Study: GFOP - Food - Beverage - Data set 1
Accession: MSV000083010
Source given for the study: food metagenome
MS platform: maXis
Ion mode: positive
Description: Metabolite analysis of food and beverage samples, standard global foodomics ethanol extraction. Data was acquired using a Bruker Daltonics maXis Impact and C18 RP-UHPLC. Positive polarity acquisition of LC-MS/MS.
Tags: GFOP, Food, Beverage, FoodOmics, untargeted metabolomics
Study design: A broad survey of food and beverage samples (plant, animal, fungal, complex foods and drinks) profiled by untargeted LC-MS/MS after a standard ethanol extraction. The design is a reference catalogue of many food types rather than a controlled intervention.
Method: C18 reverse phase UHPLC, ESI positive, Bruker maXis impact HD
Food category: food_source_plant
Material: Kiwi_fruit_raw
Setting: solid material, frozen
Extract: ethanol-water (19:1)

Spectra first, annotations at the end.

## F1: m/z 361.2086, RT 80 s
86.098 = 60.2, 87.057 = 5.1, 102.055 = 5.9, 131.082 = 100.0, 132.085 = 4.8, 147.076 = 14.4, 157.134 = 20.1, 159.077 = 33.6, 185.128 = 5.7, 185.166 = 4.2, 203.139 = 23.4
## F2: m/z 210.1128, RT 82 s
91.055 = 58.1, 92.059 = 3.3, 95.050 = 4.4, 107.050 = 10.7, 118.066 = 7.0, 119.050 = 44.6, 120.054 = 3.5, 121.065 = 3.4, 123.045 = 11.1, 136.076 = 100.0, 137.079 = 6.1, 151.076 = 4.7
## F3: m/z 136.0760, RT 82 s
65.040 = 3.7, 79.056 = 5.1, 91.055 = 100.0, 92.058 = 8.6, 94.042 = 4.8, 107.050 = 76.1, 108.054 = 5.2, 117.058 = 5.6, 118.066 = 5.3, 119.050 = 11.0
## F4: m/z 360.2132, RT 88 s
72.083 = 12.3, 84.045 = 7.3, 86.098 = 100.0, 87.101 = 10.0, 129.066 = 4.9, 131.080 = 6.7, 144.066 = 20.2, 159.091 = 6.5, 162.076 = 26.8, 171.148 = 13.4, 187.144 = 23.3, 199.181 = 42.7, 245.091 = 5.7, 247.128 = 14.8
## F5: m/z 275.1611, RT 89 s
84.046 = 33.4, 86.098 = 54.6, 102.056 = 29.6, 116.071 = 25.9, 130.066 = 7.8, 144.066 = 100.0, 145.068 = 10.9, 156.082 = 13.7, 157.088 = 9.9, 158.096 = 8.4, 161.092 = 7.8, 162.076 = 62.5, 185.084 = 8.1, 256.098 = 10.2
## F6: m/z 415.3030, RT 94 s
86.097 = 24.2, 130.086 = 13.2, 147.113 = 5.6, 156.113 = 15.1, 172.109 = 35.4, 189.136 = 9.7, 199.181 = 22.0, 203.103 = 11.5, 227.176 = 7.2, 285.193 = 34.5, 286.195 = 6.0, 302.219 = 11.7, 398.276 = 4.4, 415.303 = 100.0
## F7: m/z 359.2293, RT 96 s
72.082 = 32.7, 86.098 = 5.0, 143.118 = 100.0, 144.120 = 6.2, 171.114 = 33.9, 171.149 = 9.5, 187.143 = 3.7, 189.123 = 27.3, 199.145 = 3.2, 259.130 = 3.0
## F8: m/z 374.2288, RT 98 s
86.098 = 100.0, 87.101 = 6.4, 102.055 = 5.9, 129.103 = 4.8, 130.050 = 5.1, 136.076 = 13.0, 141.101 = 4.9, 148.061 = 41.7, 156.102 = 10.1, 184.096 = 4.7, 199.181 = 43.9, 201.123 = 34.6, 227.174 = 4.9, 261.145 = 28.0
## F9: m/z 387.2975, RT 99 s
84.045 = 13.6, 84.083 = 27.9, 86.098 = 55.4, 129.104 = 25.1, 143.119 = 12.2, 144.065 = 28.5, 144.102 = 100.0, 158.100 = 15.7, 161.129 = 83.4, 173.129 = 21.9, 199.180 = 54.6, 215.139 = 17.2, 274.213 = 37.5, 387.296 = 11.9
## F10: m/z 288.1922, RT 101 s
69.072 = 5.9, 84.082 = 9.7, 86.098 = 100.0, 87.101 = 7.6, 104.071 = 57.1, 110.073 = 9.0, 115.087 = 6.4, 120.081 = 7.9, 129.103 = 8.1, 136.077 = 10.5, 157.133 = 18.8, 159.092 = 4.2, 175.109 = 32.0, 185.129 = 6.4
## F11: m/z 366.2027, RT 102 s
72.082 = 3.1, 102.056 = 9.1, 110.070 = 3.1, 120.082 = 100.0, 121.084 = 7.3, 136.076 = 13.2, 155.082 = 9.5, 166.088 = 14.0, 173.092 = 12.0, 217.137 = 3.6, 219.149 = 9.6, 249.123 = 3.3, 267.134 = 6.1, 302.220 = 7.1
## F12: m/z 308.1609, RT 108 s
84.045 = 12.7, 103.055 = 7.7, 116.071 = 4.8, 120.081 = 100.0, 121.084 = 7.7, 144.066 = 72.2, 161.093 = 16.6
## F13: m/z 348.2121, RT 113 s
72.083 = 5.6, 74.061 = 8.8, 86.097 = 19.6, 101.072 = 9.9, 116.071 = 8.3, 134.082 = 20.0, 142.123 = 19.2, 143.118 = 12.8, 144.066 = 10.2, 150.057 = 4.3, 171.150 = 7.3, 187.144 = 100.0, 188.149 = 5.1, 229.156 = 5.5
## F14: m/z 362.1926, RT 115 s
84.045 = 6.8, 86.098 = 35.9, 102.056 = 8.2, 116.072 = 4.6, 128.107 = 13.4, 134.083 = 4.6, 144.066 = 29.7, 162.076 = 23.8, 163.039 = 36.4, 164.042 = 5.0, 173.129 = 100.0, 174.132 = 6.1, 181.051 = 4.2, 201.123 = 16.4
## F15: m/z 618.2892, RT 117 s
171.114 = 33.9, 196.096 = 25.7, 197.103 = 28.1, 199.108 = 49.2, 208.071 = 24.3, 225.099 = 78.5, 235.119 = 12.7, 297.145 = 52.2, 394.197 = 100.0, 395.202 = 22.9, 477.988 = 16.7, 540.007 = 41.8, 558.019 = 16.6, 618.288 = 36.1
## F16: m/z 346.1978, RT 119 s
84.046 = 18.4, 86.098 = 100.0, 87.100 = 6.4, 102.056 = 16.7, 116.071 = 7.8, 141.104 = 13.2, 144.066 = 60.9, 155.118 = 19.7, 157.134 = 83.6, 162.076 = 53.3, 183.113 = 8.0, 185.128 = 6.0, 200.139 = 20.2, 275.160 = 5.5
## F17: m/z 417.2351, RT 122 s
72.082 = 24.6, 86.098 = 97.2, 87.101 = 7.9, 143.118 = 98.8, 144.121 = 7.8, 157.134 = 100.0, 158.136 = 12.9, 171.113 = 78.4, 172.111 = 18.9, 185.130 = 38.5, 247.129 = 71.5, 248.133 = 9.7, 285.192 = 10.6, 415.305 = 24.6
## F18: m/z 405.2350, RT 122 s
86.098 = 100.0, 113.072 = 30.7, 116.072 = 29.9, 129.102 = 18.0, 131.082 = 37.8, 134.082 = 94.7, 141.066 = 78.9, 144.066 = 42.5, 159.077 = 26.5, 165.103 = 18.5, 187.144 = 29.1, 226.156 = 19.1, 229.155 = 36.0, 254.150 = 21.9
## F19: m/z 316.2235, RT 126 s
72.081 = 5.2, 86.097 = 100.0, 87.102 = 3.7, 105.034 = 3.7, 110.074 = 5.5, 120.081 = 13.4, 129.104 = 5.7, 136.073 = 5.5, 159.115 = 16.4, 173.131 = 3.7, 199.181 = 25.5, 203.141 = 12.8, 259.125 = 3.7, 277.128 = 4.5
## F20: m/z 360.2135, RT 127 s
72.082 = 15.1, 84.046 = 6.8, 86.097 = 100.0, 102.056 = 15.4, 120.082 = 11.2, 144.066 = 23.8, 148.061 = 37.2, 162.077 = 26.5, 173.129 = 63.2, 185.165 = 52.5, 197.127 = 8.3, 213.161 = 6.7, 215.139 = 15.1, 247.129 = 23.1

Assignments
F1 (361.2086): Likely formula C15H28N4O6 ([M+H]+, ion C15H29N4O6+).
Assigned peaks: 86.098 C5H12N+ | 87.057 C3H7N2O+ | 102.055 C4H8NO2+ | 131.082 C5H11N2O2+ | 147.076 C5H11N2O3+ | 157.134 C8H17N2O+ | 159.077 C6H11N2O3+ | 185.128 C9H17N2O2+ | 185.166 C10H21N2O+ | 203.139 C9H19N2O3+
F2 (210.1128): Best structure, with high confidence: Tyrosine ethyl ester, CCOC(=O)C(N)Cc1ccc(O)cc1 (C11H15NO3, [M+H]+).
Ranked candidates for C11H15NO3 [M+H]+: Tyrosine ethyl ester, CCOC(=O)C(N)Cc1ccc(O)cc1, p=93% | other, p=7%
Assigned peaks: 91.055 C7H7+ benzyl/tropylium | 95.050 C6H7O+ | 107.050 C7H7O+ hydroxybenzyl | 118.066 C8H8N+ (C3H8O3 lost) | 119.050 C8H7O+ (C3H9NO2 lost) | 123.045 C7H7O2+ (C4H9NO lost) | 151.076 C9H11O2+ (C2H5NO lost)
F3 (136.0760): The ion is C8H10NO+. Possibly formed in the source. May be an in-source fragment of F2.
Assigned peaks: 91.055 C7H7+ (CH3NO lost) | 107.050 C7H7O+ (CH3N lost) | 118.066 C8H8N+ (H2O lost) | 119.050 C8H7O+ (NH3 lost)
F4 (360.2132): Likely formula C16H29N3O6 ([M+H]+, ion C16H30N3O6+).
Assigned peaks: 84.045 C4H6NO+ | 86.098 C5H12N+ | 129.066 C5H9N2O2+ | 144.066 C6H10NO3+ | 162.076 C6H12NO4+ | 187.144 C9H19N2O2+ | 199.181 C11H23N2O+
F5 (275.1611): Likely formula C12H22N2O5 ([M+H]+, ion C12H23N2O5+).
Ranked candidates for C12H22N2O5 [M+H]+: COC(=O)C(CCC(=O)O)NC(=O)C(N)CC(C)C (in silico), p=11% | other, p=89%
Assigned peaks: 84.046 C4H6NO+ | 86.098 C5H12N+ | 102.056 C4H8NO2+ | 116.071 C5H10NO2+ | 130.066 C9H8N+ | 144.066 C6H10NO3+ | 156.082 C11H10N+ | 162.076 C6H12NO4+
F6 (415.3030): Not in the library, but it fragments like IIR (CCC(C)C(N)C(=O)NC(C(=O)NC(CCCN=C(N)N)C(=O)O)C(C)CC) offset by +14.0157 = +CH2. Ion C19H39N6O4+, neutral C19H38N6O4. Treat the relationship as a lead only.
Assigned peaks: 86.097 C5H12N+ | 130.086 C6H12NO2+ | 147.113 C6H15N2O2+ | 156.113 C7H14N3O+ | 172.109 C7H14N3O2+ | 189.136 C7H17N4O2+ | 199.181 C11H23N2O+ | 227.176 C12H23N2O2+ | 285.193 C13H25N4O3+ | 302.219 C13H28N5O3+ | 398.276 C19H36N5O4+ (NH3 lost) | 415.303 C19H39N6O4+ (precursor)
F7 (359.2293): Likely formula C16H30N4O5 ([M+H]+, ion C16H31N4O5+).
Assigned peaks: 86.098 C5H12N+ | 143.118 C7H15N2O+ | 171.114 C8H15N2O2+ | 171.149 C9H19N2O+ | 189.123 C8H17N2O3+
F8 (374.2288): Likely formula C17H31N3O6 ([M+H]+, ion C17H32N3O6+).
Ranked candidates for C17H31N3O6 [M+H]+: Leu-Leu-Glu, CC(C)CC(N)C(=O)NC(CC(C)C)C(=O)NC(CCC(=O)O)C(=O)O, p=9% | Ile-Ile-Glu, CCC(C)C(N)C(=O)NC(C(=O)NC(CCC(=O)O)C(=O)O)C(C)CC, p=5% | Leu-Ile-Glu, CCC(C)C(NC(=O)C(N)CC(C)C)C(=O)NC(CCC(=O)O)C(=O)O, p=4% | Ile-Leu-Glu, CCC(C)C(N)C(=O)NC(CC(C)C)C(=O)NC(CCC(=O)O)C(=O)O, p=4% | other, p=78%
Assigned peaks: 86.098 C5H12N+ | 102.055 C4H8NO2+ | 130.050 C5H8NO3+ | 148.061 C5H10NO4+ | 156.102 C8H14NO2+ | 184.096 C9H14NO3+ | 199.181 C11H23N2O+ | 201.123 C9H17N2O3+ | 261.145 C11H21N2O5+
F9 (387.2975): Likely formula C19H38N4O4 ([M+H]+, ion C19H39N4O4+).
Assigned peaks: 84.045 C4H6NO+ | 86.098 C5H12N+ | 143.119 C7H15N2O+ | 144.102 C7H14NO2+ | 161.129 C7H17N2O2+ | 173.129 C8H17N2O2+ | 215.139 C10H19N2O3+ | 274.213 C13H28N3O3+ | 387.296 C19H39N4O4+ (precursor)
F10 (288.1922): Likely formula C13H25N3O4 ([M+H]+, ion C13H26N3O4+).
Assigned peaks: 84.082 C5H10N+ | 86.098 C5H12N+ | 104.071 C4H10NO2+ | 115.087 C5H11N2O+ | 159.092 C10H11N2+ | 175.109 C7H15N2O3+ | 185.129 C9H17N2O2+
F11 (366.2027): Likely formula C18H27N3O5 ([M+H]+, ion C18H28N3O5+).
Assigned peaks: 102.056 C4H8NO2+ | 155.082 C7H11N2O2+ | 166.088 C9H12NO2+ | 173.092 C7H13N2O3+ | 219.149 C13H19N2O+ | 267.134 C13H19N2O4+ (C5H9NO lost)
F12 (308.1609): Likely formula C15H21N3O4 ([M+H]+, ion C15H22N3O4+). Class: Carboxylic acids and derivatives.
Ranked candidates for C15H21N3O4 [M+H]+: COC(=O)C(CCC(N)=O)NC(=O)C(N)Cc1ccccc1 (in silico), p=12% | NC(=O)CCCC(NC(=O)C(N)Cc1ccccc1)C(=O)O (in silico), p=7% | other, p=81%
Assigned peaks: 84.045 C4H6NO+ | 103.055 C8H7+ | 116.071 C5H10NO2+ | 144.066 C6H10NO3+ | 161.093 C6H13N2O3+
F13 (348.2121): Likely formula C15H29N3O6 ([M+H]+, ion C15H30N3O6+).
Assigned peaks: 86.097 C5H12N+ | 101.072 C4H9N2O+ | 116.071 C5H10NO2+ | 134.082 C5H12NO3+ | 142.123 C8H16NO+ | 143.118 C7H15N2O+ | 144.066 C6H10NO3+ | 171.150 C9H19N2O+ | 187.144 C9H19N2O2+ | 229.156 C11H21N2O3+
F14 (362.1926): Likely formula C15H27N3O7 ([M+H]+, ion C15H28N3O7+).
Assigned peaks: 84.045 C4H6NO+ | 86.098 C5H12N+ | 102.056 C4H8NO2+ | 116.072 C5H10NO2+ | 128.107 C7H14NO+ | 144.066 C6H10NO3+ | 162.076 C6H12NO4+ | 163.039 C9H7O3+ | 173.129 C8H17N2O2+ | 181.051 C9H9O4+ | 201.123 C9H17N2O3+
F15 (618.2892): No confident match or formula.
F16 (346.1978): Likely formula C15H27N3O6 ([M+H]+, ion C15H28N3O6+).
Assigned peaks: 86.098 C5H12N+ | 102.056 C4H8NO2+ | 116.071 C5H10NO2+ | 144.066 C6H10NO3+ | 155.118 C8H15N2O+ | 157.134 C8H17N2O+ | 183.113 C9H15N2O2+ | 200.139 C9H18N3O2+ | 275.160 C12H23N2O5+ (C3H5NO lost)
F17 (417.2351): Likely formula C18H32N4O7 ([M+H]+, ion C18H33N4O7+).
Assigned peaks: 72.082 C4H10N+ | 143.118 C7H15N2O+ | 157.134 C8H17N2O+ | 171.113 C8H15N2O2+ | 185.130 C9H17N2O2+ | 247.129 C10H19N2O5+ | 285.192 C13H25N4O3+
F18 (405.2350): Likely formula C17H32N4O7 ([M+H]+, ion C17H33N4O7+).
Assigned peaks: 86.098 C5H12N+ | 113.072 C5H9N2O+ | 116.072 C5H10NO2+ | 131.082 C5H11N2O2+ | 134.082 C5H12NO3+ | 141.066 C6H9N2O2+ | 144.066 C6H10NO3+ | 159.077 C6H11N2O3+ | 165.103 C9H13N2O+ | 187.144 C9H19N2O2+ | 226.156 C11H20N3O2+ | 229.155 C11H21N2O3+ | 254.150 C12H20N3O3+
F19 (316.2235): Likely formula C15H29N3O4 ([M+H]+, ion C15H30N3O4+).
Ranked candidates for C15H29N3O4 [M+H]+: Leu-Leu-Ala, CC(C)CC(N)C(=O)NC(CC(C)C)C(=O)NC(C)C(=O)O, p=6% | Leu-Ala-Leu, CC(C)CC(N)C(=O)NC(C)C(=O)NC(CC(C)C)C(=O)O, p=5% | Leu-Ile-Ala, CCC(C)C(NC(=O)C(N)CC(C)C)C(=O)NC(C)C(=O)O, p=4% | other, p=85%
Assigned peaks: 72.081 C4H10N+ | 86.097 C5H12N+ | 199.181 C11H23N2O+ | 203.141 C9H19N2O3+
F20 (360.2135): Likely formula C16H29N3O6 ([M+H]+, ion C16H30N3O6+).
Ranked candidates for C16H29N3O6 [M+H]+: Ile-Val-Glu, CCC(C)C(N)C(=O)NC(C(=O)NC(CCC(=O)O)C(=O)O)C(C)C, p=8% | Leu-Val-Glu, CC(C)CC(N)C(=O)NC(C(=O)NC(CCC(=O)O)C(=O)O)C(C)C, p=7% | other, p=85%
Assigned peaks: 84.046 C4H6NO+ | 86.097 C5H12N+ | 144.066 C6H10NO3+ | 148.061 C5H10NO4+ | 162.077 C6H12NO4+ | 173.129 C8H17N2O2+ | 185.165 C10H21N2O+ | 213.161 C11H21N2O2+ | 215.139 C10H19N2O3+ | 247.129 C10H19N2O5+
